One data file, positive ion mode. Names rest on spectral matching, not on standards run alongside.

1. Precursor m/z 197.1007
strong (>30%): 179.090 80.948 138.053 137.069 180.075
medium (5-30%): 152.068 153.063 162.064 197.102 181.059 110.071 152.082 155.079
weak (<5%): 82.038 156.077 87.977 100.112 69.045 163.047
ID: C6H14N4NaO2+; most likely C6H14N4O2 as [M+Na]+. No structure assigned. RT 19 s.
Chance of each structure for C6H14N4O2 [M+Na]+: 0.28 Arginine, NC(N)=NCCCC(N)C(=O)O | 0.72 not listed
Assigned peaks: 110.071 = C5H8N3+ (CH6NNaO2 lost) | 137.069 = C5H10N2NaO+ (CH4N2O lost) | 138.053 = C5H9NNaO2+ (CH5N3 lost) | 153.063 = C5H10N2NaO2+ (CH4N2 lost) | 155.079 = C5H12N2NaO2+ (CH2N2 lost) | 179.090 = C6H12N4NaO+ (H2O lost) | 180.075 = C6H11N3NaO2+ (NH3 lost) | 197.102 = C6H14N4NaO2+ (precursor)

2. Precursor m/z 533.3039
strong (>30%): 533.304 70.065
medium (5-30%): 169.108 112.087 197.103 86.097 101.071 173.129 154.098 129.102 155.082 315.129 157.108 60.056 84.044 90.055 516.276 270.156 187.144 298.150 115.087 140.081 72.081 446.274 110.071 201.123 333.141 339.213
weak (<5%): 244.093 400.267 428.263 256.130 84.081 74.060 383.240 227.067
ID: Formula only (level 4): C21H40N8O8, [M+H]+. RT 23 s.
Assigned peaks: 70.065 = C4H8N+ | 72.081 = C4H10N+ | 74.060 = C3H8NO+ | 84.044 = C4H6NO+ | 84.081 = C5H10N+ | 86.097 = C5H12N+ | 90.055 = C3H8NO2+ | 101.071 = C4H9N2O+ | 110.071 = C5H8N3+ | 112.087 = C5H10N3+ | 115.087 = C5H11N2O+ | 129.102 = C6H13N2O+ | 140.081 = C6H10N3O+ | 154.098 = C7H12N3O+ | 155.082 = C7H11N2O2+ | 157.108 = C6H13N4O+ | 169.108 = C7H13N4O+ | 173.129 = C8H17N2O2+ | 187.144 = C9H19N2O2+ | 197.103 = C8H13N4O2+ | 201.123 = C9H17N2O3+ | 244.093 = C9H14N3O5+ | 270.156 = C11H20N5O3+ | 315.129 = C12H19N4O6+ | 333.141 = C12H21N4O7+ | 400.267 = C17H34N7O4+ | 516.276 = C21H38N7O8+ (NH3 lost) | 533.304 = C21H41N8O8+ (precursor)

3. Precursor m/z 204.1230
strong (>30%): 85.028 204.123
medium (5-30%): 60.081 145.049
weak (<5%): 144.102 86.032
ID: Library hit: Acetylcarnitine; C9H18NO4; [M]+; CC(=O)OC(CC(=O)O)C[N+](C)(C)C. RT 19 s.
Assigned peaks: 60.081 = C3H10N+ protonated trimethylamine | 85.028 = C4H5O2+ acylcarnitine marker | 144.102 = C7H14NO2+ (C2H4O2 lost) | 145.049 = C6H9O4+ (piece *CC(CC(=O)O)OC(C)=O) | 204.123 = C9H18NO4+ (precursor)

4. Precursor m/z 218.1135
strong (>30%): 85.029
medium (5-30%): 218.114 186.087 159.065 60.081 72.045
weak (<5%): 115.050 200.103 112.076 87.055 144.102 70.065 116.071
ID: The ion is C8H16N3O4+. RT 22 s.
Assigned peaks: 60.081 = C3H10N+ | 72.045 = C3H6NO+ | 85.029 = C4H5O2+ | 115.050 = C4H7N2O2+ | 159.065 = C7H11O4+ (CH5N3 lost) | 186.087 = C7H12N3O3+ (CH4O lost) | 200.103 = C8H14N3O3+ (H2O lost) | 218.114 = C8H16N3O4+ (precursor)

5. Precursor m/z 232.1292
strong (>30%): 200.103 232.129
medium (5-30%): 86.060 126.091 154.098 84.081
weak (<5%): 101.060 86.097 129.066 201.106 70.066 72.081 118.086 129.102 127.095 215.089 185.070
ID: The ion is C9H18N3O4+. RT 28 s.
Assigned peaks: 84.081 = C5H10N+ | 86.060 = C4H8NO+ | 86.097 = C5H12N+ | 101.060 = C5H9O2+ | 126.091 = C7H12NO+ | 154.098 = C7H12N3O+ (C2H6O3 lost) | 200.103 = C8H14N3O3+ (CH4O lost) | 232.129 = C9H18N3O4+ (precursor)

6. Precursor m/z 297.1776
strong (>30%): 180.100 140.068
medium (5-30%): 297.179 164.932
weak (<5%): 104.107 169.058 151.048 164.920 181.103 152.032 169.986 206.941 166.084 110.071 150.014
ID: No confident match or formula. RT 19 s.

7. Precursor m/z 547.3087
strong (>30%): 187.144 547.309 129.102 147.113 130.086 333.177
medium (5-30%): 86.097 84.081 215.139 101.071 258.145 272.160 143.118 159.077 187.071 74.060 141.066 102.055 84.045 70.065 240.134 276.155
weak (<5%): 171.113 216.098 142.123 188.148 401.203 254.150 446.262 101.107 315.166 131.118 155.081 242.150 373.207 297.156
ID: C23H43N6O9+; most likely C23H42N6O9 as [M+H]+. No structure assigned. Likely class: Polypeptides. RT 23 s.
Assigned peaks: 70.065 = C4H8N+ | 74.060 = C3H8NO+ | 84.045 = C4H6NO+ | 84.081 = C5H10N+ | 86.097 = C5H12N+ | 101.071 = C4H9N2O+ | 102.055 = C4H8NO2+ | 129.102 = C6H13N2O+ | 130.086 = C6H12NO2+ | 141.066 = C6H9N2O2+ | 143.118 = C7H15N2O+ | 147.113 = C6H15N2O2+ | 159.077 = C6H11N2O3+ | 171.113 = C8H15N2O2+ | 187.071 = C7H11N2O4+ | 187.144 = C9H19N2O2+ | 215.139 = C10H19N2O3+ | 240.134 = C11H18N3O3+ | 258.145 = C11H20N3O4+ | 272.160 = C12H22N3O4+ | 276.155 = C11H22N3O5+ | 333.177 = C13H25N4O6+ | 547.309 = C23H43N6O9+ (precursor)

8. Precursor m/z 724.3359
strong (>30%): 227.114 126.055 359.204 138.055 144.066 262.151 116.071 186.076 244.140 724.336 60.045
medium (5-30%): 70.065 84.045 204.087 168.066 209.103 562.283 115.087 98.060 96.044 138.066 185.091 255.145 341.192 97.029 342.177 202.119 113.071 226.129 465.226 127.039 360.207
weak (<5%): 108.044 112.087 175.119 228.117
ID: C28H50N7O15+; most likely C28H49N7O15 as [M+H]+. No structure assigned. RT 20 s.
Assigned peaks: 60.045 = C2H6NO+ | 70.065 = C4H8N+ | 84.045 = C4H6NO+ | 96.044 = C5H6NO+ | 97.029 = C5H5O2+ | 98.060 = C5H8NO+ | 108.044 = C6H6NO+ | 112.087 = C5H10N3+ | 113.071 = C5H9N2O+ | 115.087 = C5H11N2O+ | 116.071 = C5H10NO2+ | 126.055 = C6H8NO2+ | 127.039 = C6H7O3+ | 138.055 = C7H8NO2+ | 138.066 = C6H8N3O+ | 144.066 = C6H10NO3+ | 168.066 = C8H10NO3+ | 175.119 = C6H15N4O2+ | 185.091 = C8H13N2O3+ | 186.076 = C8H12NO4+ | 202.119 = C8H16N3O3+ | 204.087 = C8H14NO5+ | 209.103 = C9H13N4O2+ | 227.114 = C9H15N4O3+ | 244.140 = C9H18N5O3+ | 262.151 = C9H20N5O4+ | 562.283 = C22H40N7O10+ | 724.336 = C28H50N7O15+ (precursor)

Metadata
Source: Mus musculus
Acquired on: Q Exactive
Sample metadata: material: serum; strain: C57BL/6N; method: C18 reverse phase, positive mode, Q Exactive; treatment: control (no sleep deprivation); health: healthy; extract: methanol-water (4:1)
Project: ONR Primary - plasma
Accession: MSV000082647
